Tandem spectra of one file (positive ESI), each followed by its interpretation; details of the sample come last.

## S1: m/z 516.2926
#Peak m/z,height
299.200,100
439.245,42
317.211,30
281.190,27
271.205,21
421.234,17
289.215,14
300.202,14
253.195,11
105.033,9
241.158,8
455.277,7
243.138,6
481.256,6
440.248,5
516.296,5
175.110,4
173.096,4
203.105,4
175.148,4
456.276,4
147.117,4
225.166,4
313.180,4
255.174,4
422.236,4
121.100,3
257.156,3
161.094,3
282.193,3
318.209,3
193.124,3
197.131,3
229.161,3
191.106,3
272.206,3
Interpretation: C29H42NO7+; most likely C29H38O7 as [M+NH4]+. No structure assigned. Eluted at 303 s.
Peak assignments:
516.296 = C29H42NO7+ (precursor)
481.256 = C29H37O6+
455.277 = C28H39O5+
439.245 = C27H35O5+
421.234 = C27H33O4+
317.211 = C20H29O3+
299.200 = C20H27O2+
289.215 = C19H29O2+
281.190 = C20H25O+
271.205 = C19H27O+
253.195 = C19H25+
243.138 = C16H19O2+
241.158 = C17H21O+
203.105 = C13H15O2+
175.148 = C13H19+
175.110 = C12H15O+
173.096 = C12H13O+
105.033 = C7H5O+

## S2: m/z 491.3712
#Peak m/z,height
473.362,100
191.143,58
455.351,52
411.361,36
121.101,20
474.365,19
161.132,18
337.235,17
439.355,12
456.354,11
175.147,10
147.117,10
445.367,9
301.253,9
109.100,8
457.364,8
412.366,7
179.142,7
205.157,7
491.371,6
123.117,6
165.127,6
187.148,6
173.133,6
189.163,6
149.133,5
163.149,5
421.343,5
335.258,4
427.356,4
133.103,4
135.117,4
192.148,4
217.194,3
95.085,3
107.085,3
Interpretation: Tentative composition C30H51O5+. Eluted at 310 s.
Peak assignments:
491.371 = C30H51O5+ (precursor)
473.362 = C30H49O4+
455.351 = C30H47O3+
445.367 = C29H49O3+
427.356 = C29H47O2+
411.361 = C29H47O+
337.235 = C20H33O4+
335.258 = C21H35O3+
301.253 = C21H33O+
205.157 = C14H21O+
191.143 = C13H19O+
189.163 = C14H21+
187.148 = C14H19+
179.142 = C12H19O+
175.147 = C13H19+
173.133 = C13H17+
165.127 = C11H17O+
149.133 = C11H17+
123.117 = C9H15+
109.100 = C8H13+

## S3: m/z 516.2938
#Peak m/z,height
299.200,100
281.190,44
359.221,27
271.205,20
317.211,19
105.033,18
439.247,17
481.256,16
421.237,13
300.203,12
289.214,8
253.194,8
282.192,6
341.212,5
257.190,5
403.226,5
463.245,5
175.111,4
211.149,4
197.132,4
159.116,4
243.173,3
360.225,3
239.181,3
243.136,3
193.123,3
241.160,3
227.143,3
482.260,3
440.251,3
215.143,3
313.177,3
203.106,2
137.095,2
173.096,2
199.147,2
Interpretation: C29H42NO7+; most likely C29H38O7 as [M+NH4]+. No structure assigned. Eluted at 311 s.
Peak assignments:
481.256 = C29H37O6+
463.245 = C29H35O5+
439.247 = C27H35O5+
421.237 = C27H33O4+
403.226 = C27H31O3+
359.221 = C22H31O4+
341.212 = C22H29O3+
317.211 = C20H29O3+
299.200 = C20H27O2+
289.214 = C19H29O2+
281.190 = C20H25O+
271.205 = C19H27O+
257.190 = C18H25O+
253.194 = C19H25+
211.149 = C16H19+
175.111 = C12H15O+
105.033 = C7H5O+

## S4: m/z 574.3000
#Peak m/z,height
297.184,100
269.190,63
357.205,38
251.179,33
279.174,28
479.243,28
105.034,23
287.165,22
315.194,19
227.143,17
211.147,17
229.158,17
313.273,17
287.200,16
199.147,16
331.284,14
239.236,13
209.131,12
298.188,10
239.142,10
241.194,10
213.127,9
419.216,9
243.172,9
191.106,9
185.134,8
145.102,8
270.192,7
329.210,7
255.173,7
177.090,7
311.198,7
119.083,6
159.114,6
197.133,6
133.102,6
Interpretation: C31H44NO9+; most likely C31H40O9 as [M+NH4]+. No structure assigned. Eluted at 311 s.
Ranked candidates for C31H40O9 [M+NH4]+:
CC(=O)OC1CC(O)C(C)=CC2C(OC(=O)c3ccccc3)C(C)CC2(OC(C)=O)C(=O)C(C)=CC(O)C1(C)C (22%)
none of these (78%)
Peak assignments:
479.243 = C29H35O6+
357.205 = C22H29O4+
329.210 = C21H29O3+
315.194 = C20H27O3+
313.273 = C19H37O3+
311.198 = C21H27O2+
297.184 = C20H25O2+
287.200 = C19H27O2+
287.165 = C18H23O3+
279.174 = C20H23O+
269.190 = C19H25O+
255.173 = C18H23O+
251.179 = C19H23+
241.194 = C18H25+
239.236 = C16H31O+
239.142 = C17H19O+
229.158 = C16H21O+
227.143 = C16H19O+
213.127 = C15H17O+
211.147 = C16H19+
209.131 = C16H17+
199.147 = C15H19+
197.133 = C15H17+
191.106 = C12H15O2+
177.090 = C11H13O2+
105.034 = C7H5O+

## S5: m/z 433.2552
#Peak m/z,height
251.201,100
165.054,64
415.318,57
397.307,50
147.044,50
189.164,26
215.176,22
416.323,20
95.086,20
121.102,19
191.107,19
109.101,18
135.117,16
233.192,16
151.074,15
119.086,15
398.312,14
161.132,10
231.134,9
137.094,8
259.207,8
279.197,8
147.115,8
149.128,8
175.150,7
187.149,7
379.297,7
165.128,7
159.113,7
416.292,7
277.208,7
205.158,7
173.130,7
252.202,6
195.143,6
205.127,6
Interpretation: Composition C25H37O6+; not identified further. This ion alone may not settle the call. Eluted at 315 s.
Peak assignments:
251.201 = C16H27O2+
205.158 = C14H21O+
191.107 = C12H15O2+
189.164 = C14H21+
187.149 = C14H19+
165.128 = C11H17O+
165.054 = C9H9O3+
147.044 = C9H7O2+
119.086 = C9H11+
109.101 = C8H13+

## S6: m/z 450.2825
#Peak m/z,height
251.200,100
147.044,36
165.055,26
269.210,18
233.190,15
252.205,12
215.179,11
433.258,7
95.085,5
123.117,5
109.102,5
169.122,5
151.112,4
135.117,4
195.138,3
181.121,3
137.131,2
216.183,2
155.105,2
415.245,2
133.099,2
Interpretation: C25H40NO6+; most likely C25H36O6 as [M+NH4]+. No structure assigned. Eluted at 317 s.
Peak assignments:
433.258 = C25H37O6+
269.210 = C16H29O3+
251.200 = C16H27O2+
233.190 = C16H25O+
215.179 = C16H23+
169.122 = C10H17O2+
165.055 = C9H9O3+
151.112 = C10H15O+
147.044 = C9H7O2+
123.117 = C9H15+
109.102 = C8H13+
95.085 = C7H11+

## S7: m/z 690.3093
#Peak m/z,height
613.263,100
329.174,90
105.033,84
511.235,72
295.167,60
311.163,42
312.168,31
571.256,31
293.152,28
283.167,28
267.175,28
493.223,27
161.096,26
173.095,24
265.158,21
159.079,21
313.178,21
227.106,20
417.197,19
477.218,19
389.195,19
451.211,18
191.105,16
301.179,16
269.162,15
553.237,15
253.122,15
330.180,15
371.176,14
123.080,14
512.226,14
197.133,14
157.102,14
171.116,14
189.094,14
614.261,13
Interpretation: Composition C35H48NO13+; not identified further. Eluted at 317 s.
Peak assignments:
614.261 = C32H40NO11+
613.263 = C33H41O11+
512.226 = C28H34NO8+
511.235 = C22H39O13+
493.223 = C29H33O7+
477.218 = C21H35NO11+•
451.211 = C27H31O6+
417.197 = C16H33O12+
389.195 = C22H29O6+
371.176 = C29H23+
329.174 = C20H25O4+
313.178 = C20H25O3+
311.163 = C20H23O3+
301.179 = C19H25O3+
295.167 = C20H23O2+
293.152 = C20H21O2+
283.167 = C19H23O2+
269.162 = C14H23NO4+•
267.175 = C19H23O+
265.158 = C19H21O+
253.122 = C17H17O2+
227.106 = C15H15O2+
197.133 = C15H17+
173.095 = C12H13O+
171.116 = C13H15+
161.096 = C11H13O+
159.079 = C11H11O+
123.080 = C8H11O+
105.033 = C7H5O+

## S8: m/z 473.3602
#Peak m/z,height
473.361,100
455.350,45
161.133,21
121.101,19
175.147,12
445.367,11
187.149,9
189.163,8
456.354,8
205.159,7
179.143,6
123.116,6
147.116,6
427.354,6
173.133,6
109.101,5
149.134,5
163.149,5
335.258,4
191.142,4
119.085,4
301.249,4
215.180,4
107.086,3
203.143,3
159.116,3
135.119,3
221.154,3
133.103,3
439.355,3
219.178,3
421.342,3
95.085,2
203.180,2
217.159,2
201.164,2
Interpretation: Composition C30H49O4+; not identified further. Eluted at 324 s.
Peak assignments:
473.361 = C30H49O4+ (precursor)
455.350 = C30H47O3+
445.367 = C29H49O3+
427.354 = C29H47O2+
335.258 = C21H35O3+
221.154 = C14H21O2+
217.159 = C15H21O+
215.180 = C16H23+
205.159 = C14H21O+
203.180 = C15H23+
203.143 = C14H19O+
201.164 = C15H21+
191.142 = C13H19O+
189.163 = C14H21+
179.143 = C12H19O+
175.147 = C13H19+
123.116 = C9H15+
119.085 = C9H11+
109.101 = C8H13+
107.086 = C8H11+
95.085 = C7H11+

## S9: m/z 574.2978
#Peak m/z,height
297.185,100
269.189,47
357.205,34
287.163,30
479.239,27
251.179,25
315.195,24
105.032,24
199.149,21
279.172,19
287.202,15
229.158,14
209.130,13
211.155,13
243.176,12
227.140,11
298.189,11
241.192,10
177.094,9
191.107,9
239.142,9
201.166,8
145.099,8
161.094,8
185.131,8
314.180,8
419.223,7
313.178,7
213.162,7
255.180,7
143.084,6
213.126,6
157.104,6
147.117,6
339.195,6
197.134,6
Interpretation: C31H44NO9+; most likely C31H40O9 as [M+NH4]+. No structure assigned. Eluted at 325 s.
Ranked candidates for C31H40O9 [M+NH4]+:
CC(=O)OC1CC(O)C(C)=CC2C(OC(=O)c3ccccc3)C(C)CC2(OC(C)=O)C(=O)C(C)=CC(O)C1(C)C (22%)
none of these (78%)
Peak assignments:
479.239 = C29H35O6+
357.205 = C22H29O4+
339.195 = C22H27O3+
315.195 = C20H27O3+
314.180 = C12H28NO8+
313.178 = C20H25O3+
297.185 = C20H25O2+
287.163 = C18H23O3+
279.172 = C20H23O+
269.189 = C19H25O+
251.179 = C19H23+
239.142 = C17H19O+
229.158 = C16H21O+
213.162 = C16H21+
213.126 = C15H17O+
191.107 = C12H15O2+
185.131 = C14H17+
105.032 = C7H5O+

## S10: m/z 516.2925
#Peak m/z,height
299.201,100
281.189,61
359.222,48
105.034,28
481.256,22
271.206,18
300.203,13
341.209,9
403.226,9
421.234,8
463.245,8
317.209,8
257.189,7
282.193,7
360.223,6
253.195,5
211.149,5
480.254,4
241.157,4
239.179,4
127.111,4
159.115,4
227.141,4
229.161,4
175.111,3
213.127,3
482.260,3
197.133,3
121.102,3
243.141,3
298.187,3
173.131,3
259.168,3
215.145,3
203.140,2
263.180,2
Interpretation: C29H42NO7+; most likely C29H38O7 as [M+NH4]+. No structure assigned. Eluted at 326 s.
Peak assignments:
481.256 = C29H37O6+
463.245 = C29H35O5+
421.234 = C27H33O4+
403.226 = C27H31O3+
359.222 = C22H31O4+
341.209 = C22H29O3+
317.209 = C20H29O3+
299.201 = C20H27O2+
281.189 = C20H25O+
271.206 = C19H27O+
257.189 = C18H25O+
253.195 = C19H25+
241.157 = C17H21O+
239.179 = C18H23+
211.149 = C16H19+
105.034 = C7H5O+

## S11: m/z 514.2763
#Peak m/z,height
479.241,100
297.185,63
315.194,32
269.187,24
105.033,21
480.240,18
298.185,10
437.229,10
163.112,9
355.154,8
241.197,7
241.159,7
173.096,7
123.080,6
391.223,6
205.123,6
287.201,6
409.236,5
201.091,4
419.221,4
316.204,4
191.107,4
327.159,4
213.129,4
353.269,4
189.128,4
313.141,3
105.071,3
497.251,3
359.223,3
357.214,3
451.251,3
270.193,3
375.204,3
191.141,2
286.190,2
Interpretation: C29H40NO7+; most likely C29H36O7 as [M+NH4]+. No structure assigned. Likely class: Prenol lipids. Eluted at 327 s.
Peak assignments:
479.241 = C29H35O6+
437.229 = C27H33O5+
419.221 = C27H31O4+
409.236 = C26H33O4+
391.223 = C26H31O3+
355.154 = C21H23O5+
327.159 = C20H23O4+
316.204 = C23H26N+
315.194 = C20H27O3+
298.185 = C12H28NO7+
297.185 = C20H25O2+
287.201 = C19H27O2+
241.159 = C17H21O+
201.091 = C13H13O2+
191.107 = C12H15O2+
173.096 = C12H13O+
163.112 = C11H15O+
123.080 = C8H11O+
105.033 = C7H5O+

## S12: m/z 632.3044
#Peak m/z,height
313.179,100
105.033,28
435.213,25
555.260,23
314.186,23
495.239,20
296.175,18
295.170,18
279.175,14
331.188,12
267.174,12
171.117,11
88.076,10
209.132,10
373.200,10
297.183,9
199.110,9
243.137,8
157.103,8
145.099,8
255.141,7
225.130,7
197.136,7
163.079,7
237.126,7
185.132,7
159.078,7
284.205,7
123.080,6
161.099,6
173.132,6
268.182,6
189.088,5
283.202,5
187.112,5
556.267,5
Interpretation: C33H46NO11+; most likely C33H42O11 as [M+NH4]+. No structure assigned. Eluted at 328 s.
Peak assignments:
555.260 = C31H39O9+
435.213 = C27H31O5+
373.200 = C22H29O5+
331.188 = C20H27O4+
314.186 = C20H26O3+•
313.179 = C20H25O3+
297.183 = C20H25O2+
296.175 = C20H24O2+•
295.170 = C20H23O2+
279.175 = C20H23O+
267.174 = C19H23O+
243.137 = C16H19O2+
237.126 = C17H17O+
209.132 = C16H17+
187.112 = C13H15O+
185.132 = C14H17+
173.132 = C13H17+
171.117 = C13H15+
123.080 = C8H11O+
105.033 = C7H5O+

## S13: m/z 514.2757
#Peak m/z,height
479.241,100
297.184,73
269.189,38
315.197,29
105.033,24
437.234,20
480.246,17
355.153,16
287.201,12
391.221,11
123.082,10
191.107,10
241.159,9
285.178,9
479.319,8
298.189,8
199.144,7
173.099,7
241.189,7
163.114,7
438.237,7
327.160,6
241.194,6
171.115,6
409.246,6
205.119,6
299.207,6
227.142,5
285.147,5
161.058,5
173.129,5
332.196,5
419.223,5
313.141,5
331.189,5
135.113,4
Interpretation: Composition C29H40NO7+; not identified further. Likely class: Prenol lipids. Eluted at 329 s.
Peak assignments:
479.241 = C29H35O6+
355.153 = C21H23O5+
331.189 = C20H27O4+
327.160 = C20H23O4+
315.197 = C23H25N+•
313.141 = C19H21O4+
297.184 = C20H25O2+
287.201 = C19H27O2+
285.147 = C18H21O3+
269.189 = C19H25O+
241.194 = C18H25+
241.159 = C17H21O+
227.142 = C16H19O+
191.107 = C12H15O2+
105.033 = C7H5O+

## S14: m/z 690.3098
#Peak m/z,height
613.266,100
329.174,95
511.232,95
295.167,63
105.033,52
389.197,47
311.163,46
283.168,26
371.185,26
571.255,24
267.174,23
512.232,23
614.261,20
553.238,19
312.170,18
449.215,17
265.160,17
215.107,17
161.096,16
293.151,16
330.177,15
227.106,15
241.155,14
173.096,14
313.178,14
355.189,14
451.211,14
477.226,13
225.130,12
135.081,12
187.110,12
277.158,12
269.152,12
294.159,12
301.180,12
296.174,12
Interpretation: Composition C35H48NO13+; not identified further. Eluted at 333 s.
Peak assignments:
614.261 = C32H40NO11+
613.266 = C33H41O11+
512.232 = C21H38NO13+
511.232 = C29H35O8+
477.226 = C29H33O6+
451.211 = C27H31O6+
449.215 = C24H33O8+
389.197 = C25H27NO3+•
371.185 = C22H27O5+
355.189 = C22H27O4+
329.174 = C20H25O4+
313.178 = C20H25O3+
312.170 = C20H24O3+•
311.163 = C20H23O3+
301.180 = C19H25O3+
295.167 = C20H23O2+
294.159 = C20H22O2+•
283.168 = C19H23O2+
277.158 = C20H21O+
269.152 = C18H21O2+
267.174 = C19H23O+
227.106 = C15H15O2+
215.107 = C14H15O2+
187.110 = C13H15O+
173.096 = C12H13O+
161.096 = C11H13O+
135.081 = C9H11O+
105.033 = C7H5O+

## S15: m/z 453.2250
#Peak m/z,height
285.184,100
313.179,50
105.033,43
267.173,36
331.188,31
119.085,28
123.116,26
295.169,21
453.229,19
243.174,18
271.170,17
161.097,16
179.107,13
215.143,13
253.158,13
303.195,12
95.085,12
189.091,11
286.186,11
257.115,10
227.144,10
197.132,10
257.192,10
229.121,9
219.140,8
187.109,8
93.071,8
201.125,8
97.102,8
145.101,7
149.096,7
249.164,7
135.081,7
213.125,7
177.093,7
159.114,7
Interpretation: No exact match. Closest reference: a known compound, C=C1C(O)C(OC(=O)c2ccccc2)C2C(C)(C(=O)O)CCCC2(C)C1CCC(C)=CCO ([M+H-H2O]+ 439.2479), shifted by +13.9793 (+O -H2). Ion formula C27H33O6+. The formula is firmer than the structure. Eluted at 336 s.
Peak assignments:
453.229 = C27H33O6+ (precursor)
331.188 = C20H27O4+
313.179 = C20H25O3+
303.195 = C19H27O3+
285.184 = C19H25O2+
267.173 = C19H23O+
257.115 = C16H17O3+
229.121 = C15H17O2+
215.143 = C15H19O+
197.132 = C15H17+
189.091 = C12H13O2+
149.096 = C10H13O+
135.081 = C9H11O+
123.116 = C9H15+
119.085 = C9H11+
105.033 = C7H5O+
95.085 = C7H11+

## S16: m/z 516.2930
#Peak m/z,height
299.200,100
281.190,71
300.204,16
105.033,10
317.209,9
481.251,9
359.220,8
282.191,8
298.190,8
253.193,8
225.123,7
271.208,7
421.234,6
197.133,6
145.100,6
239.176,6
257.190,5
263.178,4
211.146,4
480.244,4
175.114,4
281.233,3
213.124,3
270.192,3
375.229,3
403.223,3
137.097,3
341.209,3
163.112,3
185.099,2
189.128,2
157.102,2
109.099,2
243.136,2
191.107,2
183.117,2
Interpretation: C29H42NO7+; most likely C29H38O7 as [M+NH4]+. No structure assigned. Eluted at 346 s.
Peak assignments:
421.234 = C27H33O4+
359.220 = C22H31O4+
317.209 = C20H29O3+
299.200 = C20H27O2+
281.190 = C20H25O+
263.178 = C20H23+
257.190 = C18H25O+
197.133 = C15H17+
105.033 = C7H5O+

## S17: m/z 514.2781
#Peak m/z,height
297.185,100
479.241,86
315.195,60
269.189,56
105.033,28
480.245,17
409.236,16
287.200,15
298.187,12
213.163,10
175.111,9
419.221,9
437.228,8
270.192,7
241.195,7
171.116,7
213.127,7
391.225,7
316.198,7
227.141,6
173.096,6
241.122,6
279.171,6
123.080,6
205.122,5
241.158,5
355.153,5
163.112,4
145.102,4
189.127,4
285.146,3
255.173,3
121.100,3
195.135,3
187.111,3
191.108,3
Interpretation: C29H40NO7+; most likely C29H36O7 as [M+NH4]+. No structure assigned. Likely class: Prenol lipids. Eluted at 349 s.
Peak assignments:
479.241 = C29H35O6+
419.221 = C27H31O4+
409.236 = C26H33O4+
391.225 = C26H31O3+
355.153 = C21H23O5+
315.195 = C20H27O3+
297.185 = C20H25O2+
287.200 = C19H27O2+
269.189 = C19H25O+
241.195 = C18H25+
241.158 = C17H21O+
241.122 = C16H17O2+
213.163 = C16H21+
213.127 = C15H17O+
205.122 = C13H17O2+
189.127 = C13H17O+
175.111 = C12H15O+
173.096 = C12H13O+
171.116 = C13H15+
163.112 = C11H15O+
123.080 = C8H11O+
105.033 = C7H5O+

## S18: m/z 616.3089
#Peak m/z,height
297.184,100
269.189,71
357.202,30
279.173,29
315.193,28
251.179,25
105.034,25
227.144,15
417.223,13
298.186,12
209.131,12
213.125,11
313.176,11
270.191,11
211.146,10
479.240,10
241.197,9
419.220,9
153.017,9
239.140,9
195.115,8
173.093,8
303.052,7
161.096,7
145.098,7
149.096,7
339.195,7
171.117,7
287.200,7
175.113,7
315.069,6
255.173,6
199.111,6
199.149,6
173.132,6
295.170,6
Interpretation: C33H46NO10+; most likely C33H42O10 as [M+NH4]+. No structure assigned. Eluted at 351 s.
Peak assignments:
479.240 = C29H35O6+
419.220 = C27H31O4+
339.195 = C22H27O3+
315.069 = C13H15O9+
297.184 = C20H25O2+
287.200 = C19H27O2+
279.173 = C20H23O+
269.189 = C19H25O+
255.173 = C18H23O+
251.179 = C19H23+
227.144 = C16H19O+
211.146 = C16H19+
209.131 = C16H17+
199.149 = C15H19+
199.111 = C14H15O+
195.115 = C15H15+
173.132 = C13H17+
171.117 = C13H15+
161.096 = C11H13O+
153.017 = C7H5O4+
149.096 = C10H13O+
105.034 = C7H5O+

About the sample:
Source given for the study: eudicotyledons
MS platform: Maxis II q-TOF
Preparation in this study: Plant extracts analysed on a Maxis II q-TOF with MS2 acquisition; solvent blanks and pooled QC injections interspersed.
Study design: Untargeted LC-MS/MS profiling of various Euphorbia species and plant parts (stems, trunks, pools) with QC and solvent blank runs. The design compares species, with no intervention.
Dataset: Various plant parts
Tags: Euphorbia, LC-MS
MassIVE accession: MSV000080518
